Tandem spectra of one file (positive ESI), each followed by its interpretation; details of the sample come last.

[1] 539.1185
163.0384	100	C9H7O3+
164.0401	7
177.0958	6
185.0208	7	C9H6NaO3+
273.0276	6
325.0896	8
359.0781	6
360.0815	5
377.0855	45
378.0891	7
536.1940	7
537.1887	5
539.1228	29
Best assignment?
Level 3: C25H24O12 | [M+Na]+ | 3,4-di-O-caffeoylquinic acid or isomer | O=C(C=Cc1ccc(O)c(O)c1)OC1CC(O)(C(=O)O)CC(O)C1OC(=O)C=Cc1ccc(O)c(O)c1. Observed at 244 s.

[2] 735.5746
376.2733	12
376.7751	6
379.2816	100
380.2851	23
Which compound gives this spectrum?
The ion is C42H80NaO8+. Class: Glycerolipids. Observed at 519 s.

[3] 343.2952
240.2317	100	C15H30NO+ (loss of C4H9NO2)
241.2310	19
242.2363	7
315.0514	22
316.0545	5
What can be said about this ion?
The ion is C19H39N2O3+. Observed at 342 s.

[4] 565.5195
95.0850	9	C7H11+
97.1012	10	C7H13+
109.1010	10	C8H13+
121.1011	16	C9H13+
125.0958	9	C8H13O+
135.1161	24	C10H15+
139.1105	12	C9H15O+
149.1324	21	C11H17+
153.1273	13	C10H17O+
163.1477	13	C12H19+
167.1422	10	C11H19O+
177.1639	10	C13H21+
247.2415	43	C18H31+
248.2466	9
265.2519	100	C18H33O+
266.2557	21
283.2623	13	C18H35O2+
529.4973	10	C36H65O2+ (loss of 2 H2O)
What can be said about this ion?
The ion is C36H69O4+. Class: Fatty Acyls. Observed at 544 s.

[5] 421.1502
135.0434	7	C8H7O2+
145.0276	7	C9H5O2+
163.0387	100	C9H7O3+
164.0414	11
241.1070	17	C12H17O5+ (loss of C9H8O4)
Best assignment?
The ion is C21H25O9+. Observed at 265 s.

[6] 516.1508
135.0443	5	C8H7O2+
145.0280	6	C9H5O2+
146.0598	7	C9H8NO+
163.0386	100	C9H7O3+
164.0417	10
188.0696	11	C11H10NO2+
What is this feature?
The ion is C25H26NO11+. Observed at 255 s.

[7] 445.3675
69.0703	10	C5H9+
93.0706	12	C7H9+
95.0854	10	C7H11+
107.0855	13	C8H11+
109.1008	12	C8H13+
111.1190	9
121.1018	10	C9H13+
123.1162	11	C9H15+
135.1152	16
137.0592	15	C8H9O2+
139.0746	100	C8H11O2+
149.1335	15
163.1481	13	C12H19+
165.0543	17	C9H9O3+
165.0897	14
289.2874	11	C21H37+ (loss of C8H12O3)
307.3009	19
417.3748	21
Best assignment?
The ion is C29H49O3+. Observed at 643 s.
Structure candidates for C29H48O3 [M+H]+, most likely first: Cc1c(C)c2c(c(C=O)c1O)CCC(C)(CCCC(C)CCCC(C)CCCC(C)C)O2: 0.08 | CC(=CCC1=C(C)C(=O)C2(C)OC2(C)C1=O)CCCC(C)CCCC(C)CCCC(C)C: 0.04 | something else: 0.88

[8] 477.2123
163.0384	100	C9H7O3+
164.0419	11
325.0916	15	C15H17O8+ (loss of C10H16O)
What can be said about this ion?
The ion is C25H33O9+. Observed at 307 s.

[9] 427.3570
137.0934	5
149.0962	12	C10H13O+
163.1129	8
165.0905	100	C10H13O2+
166.0936	13
177.0901	12	C11H13O2+
191.1071	8	C12H15O2+
205.1221	14	C13H17O2+
219.1364	5	C14H19O2+
427.3569	6	C29H47O2+ precursor
What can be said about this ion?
The ion is C29H47O2+. Observed at 620 s.
Structure candidates for C29H46O2 [M+H]+, most likely first: CC(C)=CCCC(C)=CCCC(C)CCCC1(C)CCc2c(C)c(O)c(C)c(C)c2O1: 0.48 | something else: 0.52

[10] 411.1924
130.0665	6
144.0800	53	C10H10N+
145.0283	5	C9H5O2+
145.0840	6
161.0599	12	C10H9O2+
163.0376	28
176.0835	100	C11H12O2+•
177.0867	8
181.0847	11	C10H13O3+
192.0778	6
207.1005	64	C12H15O3+
217.1011	5	C17H13+ (loss of C6H14N2O5)
What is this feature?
The ion is C23H27N2O5+. Observed at 273 s.

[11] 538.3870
339.2177	9
366.3732	14	C24H48NO+ (loss of C3H9O6P)
367.3744	5
397.3204	7
397.3683	100	C25H49O3+ (loss of C2H8NO4P)
398.3719	30
399.3747	8
506.3663	7
536.6102	11
What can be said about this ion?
lysophosphatidylethanolamine; LPE 22:0; C27H56NO7P; [M+H]+. Observed at 535 s.

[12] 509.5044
253.2611	16
254.2480	100	C16H32NO+
255.2496	15
271.2752	19	C16H35N2O+
272.2773	5
281.2950	9	C18H37N2+
282.2367	7
282.2786	88	C18H36NO+
283.2844	16
299.3085	17
310.3112	7	C20H40NO+ (loss of C12H25NO)
507.3231	7
Identity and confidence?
Ion C32H65N2O2+, likely [M+H]+ of C32H64N2O2; structure open. Class: Fatty Acyls. Observed at 671 s.
Structure candidates for C32H64N2O2 [M+H]+, most likely first: N-[2-(tetradecanoylamino)ethyl]hexadecanamide, CCCCCCCCCCCCCCCC(=O)NCCNC(=O)CCCCCCCCCCCCC: 0.50 | something else: 0.50

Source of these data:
Source given for the study: food metagenome
Acquired on: maXis
Study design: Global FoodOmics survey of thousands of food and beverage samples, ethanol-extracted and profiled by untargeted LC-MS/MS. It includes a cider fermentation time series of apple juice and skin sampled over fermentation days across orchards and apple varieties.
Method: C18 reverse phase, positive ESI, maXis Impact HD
Material: food
Extract: ethanol-water
Dataset: GFOP - Food - Plate1-26;28
